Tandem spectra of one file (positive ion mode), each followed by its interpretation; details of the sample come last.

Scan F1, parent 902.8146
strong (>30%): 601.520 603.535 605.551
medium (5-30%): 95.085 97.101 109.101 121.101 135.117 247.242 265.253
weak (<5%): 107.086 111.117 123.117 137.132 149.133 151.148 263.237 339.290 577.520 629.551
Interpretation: Level 3: TG 54:3 | C57H104O6 | [M+NH4]+. Observed at 1689 s.
Assigned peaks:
- m/z 95.085 C7H11+
- m/z 97.101 C7H13+
- m/z 109.101 C8H13+
- m/z 121.101 C9H13+
- m/z 123.117 C9H15+
- m/z 135.117 C10H15+
- m/z 149.133 C11H17+
- m/z 247.242 C18H31+
- m/z 263.237 C18H31O+
- m/z 265.253 C18H33O+
- m/z 339.290 C21H39O3+
- m/z 601.520 C39H69O4+
- m/z 603.535 C39H71O4+
- m/z 605.551 C39H73O4+

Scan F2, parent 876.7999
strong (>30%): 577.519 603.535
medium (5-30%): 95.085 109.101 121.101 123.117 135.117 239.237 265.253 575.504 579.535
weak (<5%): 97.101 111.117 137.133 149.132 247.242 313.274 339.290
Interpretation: Lipid: TG 52:2 (C55H102O6, [M+NH4]+). Observed at 1691 s.
Assigned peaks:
- m/z 95.085 C7H11+
- m/z 97.101 C7H13+
- m/z 109.101 C8H13+
- m/z 121.101 C9H13+
- m/z 123.117 C9H15+
- m/z 135.117 C10H15+
- m/z 239.237 C16H31O+
- m/z 247.242 C18H31+
- m/z 265.253 C18H33O+
- m/z 575.504 C37H67O4+
- m/z 577.519 C37H69O4+
- m/z 579.535 C37H71O4+
- m/z 603.535 C39H71O4+

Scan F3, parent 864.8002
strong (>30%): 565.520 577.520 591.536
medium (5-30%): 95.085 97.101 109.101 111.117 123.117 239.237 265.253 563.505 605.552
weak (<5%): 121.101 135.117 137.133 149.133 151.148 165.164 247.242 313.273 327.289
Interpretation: Lipid: TG 51:1 (C54H102O6, [M+NH4]+). Observed at 1692 s.
Assigned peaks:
- m/z 95.085 C7H11+
- m/z 97.101 C7H13+
- m/z 109.101 C8H13+
- m/z 111.117 C8H15+
- m/z 121.101 C9H13+
- m/z 123.117 C9H15+
- m/z 135.117 C10H15+
- m/z 137.133 C10H17+
- m/z 239.237 C16H31O+
- m/z 247.242 C18H31+
- m/z 265.253 C18H33O+
- m/z 563.505 C36H67O4+
- m/z 565.520 C36H69O4+
- m/z 577.520 C37H69O4+
- m/z 591.536 C38H71O4+
- m/z 605.552 C39H73O4+

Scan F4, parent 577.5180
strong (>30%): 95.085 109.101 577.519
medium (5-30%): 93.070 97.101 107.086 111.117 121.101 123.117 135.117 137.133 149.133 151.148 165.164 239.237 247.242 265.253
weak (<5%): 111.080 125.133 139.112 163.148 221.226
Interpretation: The ion is C37H69O4+. Class: Glycerolipids. (p = 1.00). Observed at 1693 s.
Assigned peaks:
- m/z 93.070 C7H9+
- m/z 95.085 C7H11+
- m/z 97.101 C7H13+
- m/z 107.086 C8H11+
- m/z 109.101 C8H13+
- m/z 111.080 C7H11O+
- m/z 111.117 C8H15+
- m/z 121.101 C9H13+
- m/z 123.117 C9H15+
- m/z 125.133 C9H17+
- m/z 135.117 C10H15+
- m/z 137.133 C10H17+
- m/z 139.112 C9H15O+
- m/z 149.133 C11H17+
- m/z 151.148 C11H19+
- m/z 163.148 C12H19+
- m/z 165.164 C12H21+
- m/z 221.226 C16H29+
- m/z 239.237 C16H31O+
- m/z 247.242 C18H31+
- m/z 265.253 C18H33O+
- m/z 577.519 C37H69O4+ (precursor)

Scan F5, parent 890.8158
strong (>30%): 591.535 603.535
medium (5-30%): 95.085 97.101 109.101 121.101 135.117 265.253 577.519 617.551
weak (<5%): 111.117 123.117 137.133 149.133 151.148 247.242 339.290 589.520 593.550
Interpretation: Level 3: TG 53:2 | C56H104O6 | [M+NH4]+. Observed at 1693 s.
Assigned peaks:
- m/z 95.085 C7H11+
- m/z 97.101 C7H13+
- m/z 109.101 C8H13+
- m/z 121.101 C9H13+
- m/z 123.117 C9H15+
- m/z 135.117 C10H15+
- m/z 247.242 C18H31+
- m/z 265.253 C18H33O+
- m/z 577.519 C37H69O4+
- m/z 589.520 C38H69O4+
- m/z 591.535 C38H71O4+
- m/z 593.550 C38H73O4+
- m/z 603.535 C39H71O4+
- m/z 617.551 C40H73O4+

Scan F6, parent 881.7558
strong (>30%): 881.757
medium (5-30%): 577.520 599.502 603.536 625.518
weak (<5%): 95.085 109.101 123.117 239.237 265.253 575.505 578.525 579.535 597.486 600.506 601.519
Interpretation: Ion C55H102NaO6+, likely [M+Na]+ of C55H102O6; structure open. (p = 0.95). Observed at 1694 s.
Assigned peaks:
- m/z 95.085 C7H11+
- m/z 109.101 C8H13+
- m/z 123.117 C9H15+
- m/z 239.237 C16H31O+
- m/z 265.253 C18H33O+
- m/z 575.505 C37H67O4+
- m/z 577.520 C37H69O4+
- m/z 579.535 C37H71O4+
- m/z 597.486 C37H66NaO4+
- m/z 603.536 C39H71O4+
- m/z 625.518 C39H70NaO4+
- m/z 881.757 C55H102NaO6+ (precursor)

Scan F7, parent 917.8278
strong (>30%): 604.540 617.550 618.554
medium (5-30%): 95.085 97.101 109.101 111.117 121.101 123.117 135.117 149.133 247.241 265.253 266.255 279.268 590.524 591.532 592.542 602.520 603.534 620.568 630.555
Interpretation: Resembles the [M+NH4]+ spectrum of TG 53:3 (m/z 888.8015); the precursor differs by +CH3N. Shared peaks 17, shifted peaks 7. Likely C57H105NO6, observed as [M+NH4]+. The scaffold is a hypothesis. Observed at 1695 s.
Assigned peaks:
- m/z 95.085 C7H11+
- m/z 97.101 C7H13+
- m/z 109.101 C8H13+
- m/z 111.117 C8H15+
- m/z 121.101 C9H13+
- m/z 123.117 C9H15+
- m/z 135.117 C10H15+
- m/z 149.133 C11H17+
- m/z 247.241 C18H31+
- m/z 265.253 C18H33O+
- m/z 279.268 C19H35O+
- m/z 591.532 C33H71N2O6+
- m/z 603.534 C39H71O4+
- m/z 617.550 C40H73O4+

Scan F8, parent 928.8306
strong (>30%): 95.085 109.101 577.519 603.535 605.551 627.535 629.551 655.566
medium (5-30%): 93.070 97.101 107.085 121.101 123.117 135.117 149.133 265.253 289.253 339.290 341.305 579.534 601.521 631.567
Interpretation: Level 3: TG 56:4 | C59H106O6 | [M+NH4]+. Observed at 1697 s.
Assigned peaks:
- m/z 93.070 C7H9+
- m/z 95.085 C7H11+
- m/z 97.101 C7H13+
- m/z 107.085 C8H11+
- m/z 109.101 C8H13+
- m/z 121.101 C9H13+
- m/z 123.117 C9H15+
- m/z 135.117 C10H15+
- m/z 149.133 C11H17+
- m/z 265.253 C18H33O+
- m/z 289.253 C20H33O+
- m/z 339.290 C21H39O3+
- m/z 341.305 C21H41O3+
- m/z 577.519 C37H69O4+
- m/z 579.534 C37H71O4+
- m/z 601.521 C39H69O4+
- m/z 603.535 C39H71O4+
- m/z 605.551 C39H73O4+
- m/z 627.535 C41H71O4+
- m/z 629.551 C41H73O4+
- m/z 631.567 C41H75O4+
- m/z 655.566 C43H75O4+

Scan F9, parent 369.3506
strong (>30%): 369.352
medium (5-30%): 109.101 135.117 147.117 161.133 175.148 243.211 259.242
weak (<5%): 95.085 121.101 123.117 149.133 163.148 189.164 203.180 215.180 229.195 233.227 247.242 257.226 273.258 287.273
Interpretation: The ion is C27H45+. Class: Steroids and steroid derivatives. (p = 1.00). Observed at 1698 s.
Assigned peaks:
- m/z 95.085 C7H11+
- m/z 109.101 C8H13+
- m/z 121.101 C9H13+
- m/z 123.117 C9H15+
- m/z 135.117 C10H15+
- m/z 147.117 C11H15+
- m/z 149.133 C11H17+
- m/z 161.133 C12H17+
- m/z 163.148 C12H19+
- m/z 175.148 C13H19+ (C14H26 lost)
- m/z 189.164 C14H21+ (C13H24 lost)
- m/z 203.180 C15H23+ (C12H22 lost)
- m/z 215.180 C16H23+ (C11H22 lost)
- m/z 229.195 C17H25+ (C10H20 lost)
- m/z 233.227 C17H29+ (C10H16 lost)
- m/z 243.211 C18H27+ (C9H18 lost)
- m/z 247.242 C18H31+ (C9H14 lost)
- m/z 257.226 C19H29+ (C8H16 lost)
- m/z 259.242 C19H31+ (C8H14 lost)
- m/z 273.258 C20H33+ (C7H12 lost)
- m/z 287.273 C21H35+ (C6H10 lost)
- m/z 369.352 C27H45+ (precursor)

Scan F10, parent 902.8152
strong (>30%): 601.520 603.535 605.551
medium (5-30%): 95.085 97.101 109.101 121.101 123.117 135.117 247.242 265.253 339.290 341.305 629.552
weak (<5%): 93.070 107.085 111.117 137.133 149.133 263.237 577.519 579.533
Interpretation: triacylglycerol; TG 54:3; C57H104O6; [M+NH4]+. Observed at 1699 s.
Assigned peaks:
- m/z 95.085 C7H11+
- m/z 97.101 C7H13+
- m/z 107.085 C8H11+
- m/z 109.101 C8H13+
- m/z 121.101 C9H13+
- m/z 123.117 C9H15+
- m/z 135.117 C10H15+
- m/z 149.133 C11H17+
- m/z 247.242 C18H31+
- m/z 263.237 C18H31O+
- m/z 265.253 C18H33O+
- m/z 339.290 C21H39O3+
- m/z 341.305 C21H41O3+
- m/z 577.519 C37H69O4+
- m/z 601.520 C39H69O4+
- m/z 603.535 C39H71O4+
- m/z 605.551 C39H73O4+
- m/z 629.552 C41H73O4+

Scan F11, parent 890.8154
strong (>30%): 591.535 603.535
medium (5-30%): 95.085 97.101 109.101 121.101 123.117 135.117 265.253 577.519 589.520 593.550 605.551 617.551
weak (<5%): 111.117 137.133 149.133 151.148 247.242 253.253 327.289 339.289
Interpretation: [M+NH4]+ of TG 53:2, C56H104O6 (rule-based lipid annotation). Observed at 1702 s.
Assigned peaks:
- m/z 95.085 C7H11+
- m/z 97.101 C7H13+
- m/z 109.101 C8H13+
- m/z 111.117 C8H15+
- m/z 121.101 C9H13+
- m/z 123.117 C9H15+
- m/z 135.117 C10H15+
- m/z 149.133 C11H17+
- m/z 247.242 C18H31+
- m/z 253.253 C17H33O+
- m/z 265.253 C18H33O+
- m/z 577.519 C37H69O4+
- m/z 589.520 C38H69O4+
- m/z 591.535 C38H71O4+
- m/z 593.550 C38H73O4+
- m/z 603.535 C39H71O4+
- m/z 605.551 C39H73O4+
- m/z 617.551 C40H73O4+

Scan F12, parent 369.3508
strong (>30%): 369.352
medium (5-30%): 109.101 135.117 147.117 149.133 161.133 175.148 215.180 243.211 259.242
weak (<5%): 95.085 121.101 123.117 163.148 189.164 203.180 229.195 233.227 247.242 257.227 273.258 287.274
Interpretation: The ion is C27H45+. Class: Steroids and steroid derivatives. (p = 1.00). Observed at 1707 s.
Assigned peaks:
- m/z 95.085 C7H11+
- m/z 109.101 C8H13+
- m/z 121.101 C9H13+
- m/z 123.117 C9H15+
- m/z 135.117 C10H15+
- m/z 147.117 C11H15+
- m/z 149.133 C11H17+
- m/z 161.133 C12H17+
- m/z 163.148 C12H19+
- m/z 175.148 C13H19+ (C14H26 lost)
- m/z 189.164 C14H21+ (C13H24 lost)
- m/z 203.180 C15H23+ (C12H22 lost)
- m/z 215.180 C16H23+ (C11H22 lost)
- m/z 229.195 C17H25+ (C10H20 lost)
- m/z 233.227 C17H29+ (C10H16 lost)
- m/z 243.211 C18H27+ (C9H18 lost)
- m/z 247.242 C18H31+ (C9H14 lost)
- m/z 257.227 C19H29+ (C8H16 lost)
- m/z 259.242 C19H31+ (C8H14 lost)
- m/z 273.258 C20H33+ (C7H12 lost)
- m/z 287.274 C21H35+ (C6H10 lost)
- m/z 369.352 C27H45+ (precursor)

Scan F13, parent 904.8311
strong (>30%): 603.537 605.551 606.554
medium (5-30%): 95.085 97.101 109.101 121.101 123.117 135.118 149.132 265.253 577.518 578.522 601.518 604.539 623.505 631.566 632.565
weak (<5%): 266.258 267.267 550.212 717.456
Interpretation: [M+NH4]+ of TG 54:2, C57H106O6 (rule-based lipid annotation). Sum composition; the individual chains are not resolved. Observed at 1709 s.
Assigned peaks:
- m/z 95.085 C7H11+
- m/z 97.101 C7H13+
- m/z 109.101 C8H13+
- m/z 121.101 C9H13+
- m/z 123.117 C9H15+
- m/z 135.118 C10H15+
- m/z 149.132 C11H17+
- m/z 265.253 C18H33O+
- m/z 577.518 C37H69O4+
- m/z 603.537 C39H71O4+
- m/z 605.551 C39H73O4+
- m/z 631.566 C41H75O4+

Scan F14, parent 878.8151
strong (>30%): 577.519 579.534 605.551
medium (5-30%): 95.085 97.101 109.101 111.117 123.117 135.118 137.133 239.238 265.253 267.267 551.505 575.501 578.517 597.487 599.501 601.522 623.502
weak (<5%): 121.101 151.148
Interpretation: triacylglycerol; TG 52:1; C55H104O6; [M+NH4]+. Observed at 1710 s.
Assigned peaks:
- m/z 95.085 C7H11+
- m/z 97.101 C7H13+
- m/z 109.101 C8H13+
- m/z 111.117 C8H15+
- m/z 121.101 C9H13+
- m/z 123.117 C9H15+
- m/z 135.118 C10H15+
- m/z 137.133 C10H17+
- m/z 265.253 C18H33O+
- m/z 267.267 C18H35O+
- m/z 551.505 C35H67O4+
- m/z 577.519 C37H69O4+
- m/z 578.517 C36H68NO4+
- m/z 579.534 C37H71O4+
- m/z 605.551 C39H73O4+

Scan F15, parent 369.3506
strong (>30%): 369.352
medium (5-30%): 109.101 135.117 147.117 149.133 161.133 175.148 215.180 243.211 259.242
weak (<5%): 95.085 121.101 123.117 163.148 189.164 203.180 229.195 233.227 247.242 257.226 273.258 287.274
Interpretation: The ion is C27H45+. Class: Steroids and steroid derivatives. (p = 1.00). Observed at 1716 s.
Assigned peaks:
- m/z 95.085 C7H11+
- m/z 109.101 C8H13+
- m/z 121.101 C9H13+
- m/z 123.117 C9H15+
- m/z 135.117 C10H15+
- m/z 147.117 C11H15+
- m/z 149.133 C11H17+
- m/z 161.133 C12H17+
- m/z 163.148 C12H19+
- m/z 175.148 C13H19+ (C14H26 lost)
- m/z 189.164 C14H21+ (C13H24 lost)
- m/z 203.180 C15H23+ (C12H22 lost)
- m/z 215.180 C16H23+ (C11H22 lost)
- m/z 229.195 C17H25+ (C10H20 lost)
- m/z 233.227 C17H29+ (C10H16 lost)
- m/z 243.211 C18H27+ (C9H18 lost)
- m/z 247.242 C18H31+ (C9H14 lost)
- m/z 257.226 C19H29+ (C8H16 lost)
- m/z 259.242 C19H31+ (C8H14 lost)
- m/z 273.258 C20H33+ (C7H12 lost)
- m/z 287.274 C21H35+ (C6H10 lost)
- m/z 369.352 C27H45+ (precursor)

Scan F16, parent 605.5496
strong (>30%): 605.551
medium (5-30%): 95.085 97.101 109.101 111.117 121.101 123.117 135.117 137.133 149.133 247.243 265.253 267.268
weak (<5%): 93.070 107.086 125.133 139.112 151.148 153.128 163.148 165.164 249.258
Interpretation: The ion is C39H73O4+. (p = 0.96). Observed at 1717 s.
Assigned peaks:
- m/z 93.070 C7H9+
- m/z 95.085 C7H11+
- m/z 97.101 C7H13+
- m/z 107.086 C8H11+
- m/z 109.101 C8H13+
- m/z 111.117 C8H15+
- m/z 121.101 C9H13+
- m/z 123.117 C9H15+
- m/z 125.133 C9H17+
- m/z 135.117 C10H15+
- m/z 137.133 C10H17+
- m/z 139.112 C9H15O+
- m/z 149.133 C11H17+
- m/z 151.148 C11H19+
- m/z 153.128 C10H17O+
- m/z 163.148 C12H19+
- m/z 165.164 C12H21+
- m/z 247.243 C18H31+
- m/z 249.258 C18H33+
- m/z 265.253 C18H33O+
- m/z 267.268 C18H35O+
- m/z 605.551 C39H73O4+ (precursor)

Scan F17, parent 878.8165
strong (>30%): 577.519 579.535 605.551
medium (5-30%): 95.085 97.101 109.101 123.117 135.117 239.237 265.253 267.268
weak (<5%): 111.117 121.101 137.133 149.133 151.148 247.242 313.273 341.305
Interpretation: Lipid: TG 52:1 (C55H104O6, [M+NH4]+). Observed at 1719 s.
Assigned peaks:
- m/z 95.085 C7H11+
- m/z 97.101 C7H13+
- m/z 109.101 C8H13+
- m/z 111.117 C8H15+
- m/z 121.101 C9H13+
- m/z 123.117 C9H15+
- m/z 135.117 C10H15+
- m/z 137.133 C10H17+
- m/z 239.237 C16H31O+
- m/z 265.253 C18H33O+
- m/z 267.268 C18H35O+
- m/z 577.519 C37H69O4+
- m/z 579.535 C37H71O4+
- m/z 605.551 C39H73O4+

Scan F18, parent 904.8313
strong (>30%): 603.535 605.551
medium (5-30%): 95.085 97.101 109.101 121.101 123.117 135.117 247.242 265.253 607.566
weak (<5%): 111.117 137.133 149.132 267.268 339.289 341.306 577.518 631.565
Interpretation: Level 3: TG 54:2 | C57H106O6 | [M+NH4]+. Observed at 1719 s.
Assigned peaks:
- m/z 95.085 C7H11+
- m/z 97.101 C7H13+
- m/z 109.101 C8H13+
- m/z 121.101 C9H13+
- m/z 123.117 C9H15+
- m/z 135.117 C10H15+
- m/z 247.242 C18H31+
- m/z 265.253 C18H33O+
- m/z 267.268 C18H35O+
- m/z 603.535 C39H71O4+
- m/z 605.551 C39H73O4+
- m/z 607.566 C39H75O4+
- m/z 631.565 C41H75O4+

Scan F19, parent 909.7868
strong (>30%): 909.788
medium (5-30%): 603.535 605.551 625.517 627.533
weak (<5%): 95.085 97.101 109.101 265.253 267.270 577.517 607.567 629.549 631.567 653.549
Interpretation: Ion C57H106NaO6+, likely [M+Na]+ of C57H106O6; structure open. Class: Glycerolipids. (p = 0.99). Observed at 1722 s.
Assigned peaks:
- m/z 95.085 C7H11+
- m/z 97.101 C7H13+
- m/z 109.101 C8H13+
- m/z 265.253 C18H33O+
- m/z 603.535 C39H71O4+
- m/z 605.551 C39H73O4+
- m/z 607.567 C39H75O4+
- m/z 625.517 C39H70NaO4+
- m/z 631.567 C41H75O4+
- m/z 653.549 C41H74NaO4+
- m/z 909.788 C57H106NaO6+ (precursor)

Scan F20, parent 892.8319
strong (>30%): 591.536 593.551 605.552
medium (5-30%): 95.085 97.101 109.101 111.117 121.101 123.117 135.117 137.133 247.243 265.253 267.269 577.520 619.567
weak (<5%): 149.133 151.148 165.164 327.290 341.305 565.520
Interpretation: triacylglycerol; TG 53:1; C56H106O6; [M+NH4]+. Sum composition; the individual chains are not resolved. Observed at 1724 s.
Assigned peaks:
- m/z 95.085 C7H11+
- m/z 97.101 C7H13+
- m/z 109.101 C8H13+
- m/z 111.117 C8H15+
- m/z 121.101 C9H13+
- m/z 123.117 C9H15+
- m/z 135.117 C10H15+
- m/z 137.133 C10H17+
- m/z 151.148 C11H19+
- m/z 247.243 C18H31+
- m/z 265.253 C18H33O+
- m/z 267.269 C18H35O+
- m/z 577.520 C37H69O4+
- m/z 591.536 C38H71O4+
- m/z 593.551 C38H73O4+
- m/z 605.552 C39H73O4+
- m/z 619.567 C40H75O4+

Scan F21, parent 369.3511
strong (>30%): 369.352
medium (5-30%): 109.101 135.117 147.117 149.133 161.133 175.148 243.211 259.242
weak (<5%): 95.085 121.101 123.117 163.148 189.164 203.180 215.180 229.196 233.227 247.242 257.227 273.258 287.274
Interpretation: The ion is C27H45+. (p = 1.00). Observed at 1726 s.
Assigned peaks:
- m/z 95.085 C7H11+
- m/z 109.101 C8H13+
- m/z 121.101 C9H13+
- m/z 123.117 C9H15+
- m/z 135.117 C10H15+
- m/z 147.117 C11H15+
- m/z 149.133 C11H17+
- m/z 161.133 C12H17+
- m/z 163.148 C12H19+
- m/z 175.148 C13H19+ (C14H26 lost)
- m/z 189.164 C14H21+ (C13H24 lost)
- m/z 203.180 C15H23+ (C12H22 lost)
- m/z 215.180 C16H23+ (C11H22 lost)
- m/z 229.196 C17H25+ (C10H20 lost)
- m/z 233.227 C17H29+ (C10H16 lost)
- m/z 243.211 C18H27+ (C9H18 lost)
- m/z 247.242 C18H31+ (C9H14 lost)
- m/z 257.227 C19H29+ (C8H16 lost)
- m/z 259.242 C19H31+ (C8H14 lost)
- m/z 273.258 C20H33+ (C7H12 lost)
- m/z 287.274 C21H35+ (C6H10 lost)
- m/z 369.352 C27H45+ (precursor)

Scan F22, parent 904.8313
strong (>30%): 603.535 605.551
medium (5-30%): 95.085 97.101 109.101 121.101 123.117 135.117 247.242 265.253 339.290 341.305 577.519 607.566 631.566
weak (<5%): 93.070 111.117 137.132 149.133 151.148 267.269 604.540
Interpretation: triacylglycerol; TG 54:2; C57H106O6; [M+NH4]+. Observed at 1729 s.
Assigned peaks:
- m/z 95.085 C7H11+
- m/z 97.101 C7H13+
- m/z 109.101 C8H13+
- m/z 111.117 C8H15+
- m/z 121.101 C9H13+
- m/z 123.117 C9H15+
- m/z 135.117 C10H15+
- m/z 149.133 C11H17+
- m/z 247.242 C18H31+
- m/z 265.253 C18H33O+
- m/z 267.269 C18H35O+
- m/z 339.290 C21H39O3+
- m/z 341.305 C21H41O3+
- m/z 577.519 C37H69O4+
- m/z 603.535 C39H71O4+
- m/z 605.551 C39H73O4+
- m/z 607.566 C39H75O4+
- m/z 631.566 C41H75O4+

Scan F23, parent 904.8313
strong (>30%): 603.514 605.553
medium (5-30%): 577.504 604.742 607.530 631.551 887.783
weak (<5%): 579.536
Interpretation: Ion C57H110NO6+, likely [M+NH4]+ of C57H106O6; structure open. Class: Glycerolipids. (p = 0.97). Observed at 1730 s.
Assigned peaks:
- m/z 605.553 C39H73O4+
- m/z 607.530 C38H71O5+

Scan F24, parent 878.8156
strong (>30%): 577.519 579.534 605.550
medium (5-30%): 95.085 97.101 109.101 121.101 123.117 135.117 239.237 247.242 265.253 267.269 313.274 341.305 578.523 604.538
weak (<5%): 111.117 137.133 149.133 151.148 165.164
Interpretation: Level 3: TG 52:1 | C55H104O6 | [M+NH4]+. Only the total of carbons and double bonds is known. Observed at 1730 s.
Assigned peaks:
- m/z 95.085 C7H11+
- m/z 97.101 C7H13+
- m/z 109.101 C8H13+
- m/z 111.117 C8H15+
- m/z 121.101 C9H13+
- m/z 123.117 C9H15+
- m/z 135.117 C10H15+
- m/z 137.133 C10H17+
- m/z 239.237 C16H31O+
- m/z 247.242 C18H31+
- m/z 265.253 C18H33O+
- m/z 267.269 C18H35O+
- m/z 313.274 C19H37O3+
- m/z 341.305 C21H41O3+
- m/z 577.519 C37H69O4+
- m/z 579.534 C37H71O4+
- m/z 605.550 C39H73O4+

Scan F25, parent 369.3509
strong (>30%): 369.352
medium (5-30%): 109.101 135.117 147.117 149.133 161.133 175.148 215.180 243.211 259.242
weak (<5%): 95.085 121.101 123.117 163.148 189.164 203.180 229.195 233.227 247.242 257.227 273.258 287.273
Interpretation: The ion is C27H45+. Class: Steroids and steroid derivatives. (p = 1.00). Observed at 1735 s.
Assigned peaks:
- m/z 95.085 C7H11+
- m/z 109.101 C8H13+
- m/z 121.101 C9H13+
- m/z 123.117 C9H15+
- m/z 135.117 C10H15+
- m/z 147.117 C11H15+
- m/z 149.133 C11H17+
- m/z 161.133 C12H17+
- m/z 163.148 C12H19+
- m/z 175.148 C13H19+ (C14H26 lost)
- m/z 189.164 C14H21+ (C13H24 lost)
- m/z 203.180 C15H23+ (C12H22 lost)
- m/z 215.180 C16H23+ (C11H22 lost)
- m/z 229.195 C17H25+ (C10H20 lost)
- m/z 233.227 C17H29+ (C10H16 lost)
- m/z 243.211 C18H27+ (C9H18 lost)
- m/z 247.242 C18H31+ (C9H14 lost)
- m/z 257.227 C19H29+ (C8H16 lost)
- m/z 259.242 C19H31+ (C8H14 lost)
- m/z 273.258 C20H33+ (C7H12 lost)
- m/z 287.273 C21H35+ (C6H10 lost)
- m/z 369.352 C27H45+ (precursor)

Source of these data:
Organism: Homo sapiens
Mass spectrometer: LTQ Velos ETD
Clinical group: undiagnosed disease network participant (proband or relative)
Method: LC-MS/MS lipidomics, positive mode
Material: blood plasma
Study: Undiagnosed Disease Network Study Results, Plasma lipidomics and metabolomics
